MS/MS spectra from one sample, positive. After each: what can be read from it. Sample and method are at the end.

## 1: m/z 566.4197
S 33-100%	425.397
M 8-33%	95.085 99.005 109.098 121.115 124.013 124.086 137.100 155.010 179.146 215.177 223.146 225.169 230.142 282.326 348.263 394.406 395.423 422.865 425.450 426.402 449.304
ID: Lipid: LPE 24:0 (C29H60NO7P, [M+H]+). Retention time: 563 s.
Annotated peaks: 95.085: C7H11+; 155.010: C3H8O5P+; 223.146: C10H24O3P+; 394.406: C26H52NO+; 395.423: C27H55O+; 425.397: C27H53O3+; 449.304: C23H46O6P+

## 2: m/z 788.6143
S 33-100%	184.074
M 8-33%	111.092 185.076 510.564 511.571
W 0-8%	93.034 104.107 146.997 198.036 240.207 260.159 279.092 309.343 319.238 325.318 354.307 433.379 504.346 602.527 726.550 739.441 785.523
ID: Fragments are those of a phosphatidylcholine. Mass fits PC 36:1, C44H86NO8P, as [M+H]+. Retention time: 614 s.
Annotated peaks: 93.034: C6H5O+; 104.107: C5H14NO+; 184.074: C5H15NO4P+; 319.238: C17H36O3P+; 433.379: C25H54O3P+; 504.346: C26H51NO6P+; 602.527: C35H73NO4P+

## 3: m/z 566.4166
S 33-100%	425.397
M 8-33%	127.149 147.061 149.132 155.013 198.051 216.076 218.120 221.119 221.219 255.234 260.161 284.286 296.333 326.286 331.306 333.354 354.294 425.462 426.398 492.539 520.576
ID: Fragments are those of a lysophosphatidylethanolamine. Mass fits LPE 24:0, C29H60NO7P, as [M+H]+. Retention time: 562 s.
Annotated peaks: 127.149: C9H19+; 149.132: C11H17+; 198.051: C5H13NO5P+; 296.333: C20H42N+; 425.397: C27H53O3+

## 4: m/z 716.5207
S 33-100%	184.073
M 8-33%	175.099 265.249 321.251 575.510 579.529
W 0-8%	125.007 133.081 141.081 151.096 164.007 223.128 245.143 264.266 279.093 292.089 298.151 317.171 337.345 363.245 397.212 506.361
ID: The ion is C39H75NO8P+. (p = 0.92). Retention time: 566 s.
Annotated peaks: 151.096: C6H15O4+; 184.073: C5H15NO4P+; 317.171: C12H30O7P+; 337.345: C23H45O+; 506.361: C26H53NO6P+

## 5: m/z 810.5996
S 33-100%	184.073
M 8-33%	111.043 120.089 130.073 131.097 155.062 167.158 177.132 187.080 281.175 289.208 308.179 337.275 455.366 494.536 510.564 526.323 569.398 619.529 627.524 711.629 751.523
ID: The ion is C44H86NNaO8P+. Likely class: Glycerophospholipids. Another ion of the same compound would help confirm this. (p = 0.94). Retention time: 612 s.
Annotated peaks: 111.043: C6H7O2+; 281.175: C16H25O4+; 337.275: C21H37O3+; 455.366: C27H52O3P+; 526.323: C26H50NNaO6P+; 751.523: C41H77NaO8P+ loss of C3H9N

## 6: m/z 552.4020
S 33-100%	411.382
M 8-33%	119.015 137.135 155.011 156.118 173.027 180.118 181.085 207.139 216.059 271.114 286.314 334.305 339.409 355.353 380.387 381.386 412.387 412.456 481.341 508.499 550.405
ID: Level 3: LPE 23:0 | C28H58NO7P | [M+H]+. Retention time: 522 s.
Annotated peaks: 181.085: C10H13O3+; 207.139: C13H19O2+; 380.387: C25H50NO+; 411.382: C26H51O3+; 481.341: C28H50O4P+ loss of H9NO3

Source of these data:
Organism listed for the study: Pseudomonas aeruginosa group
Acquired on: maXis
Material: sputum culture in artificial CF medium
Setting: pH 5.5
Health: cystic fibrosis
Title: WinCF pH Experiments
Tags: cystic fibrosis
Accession: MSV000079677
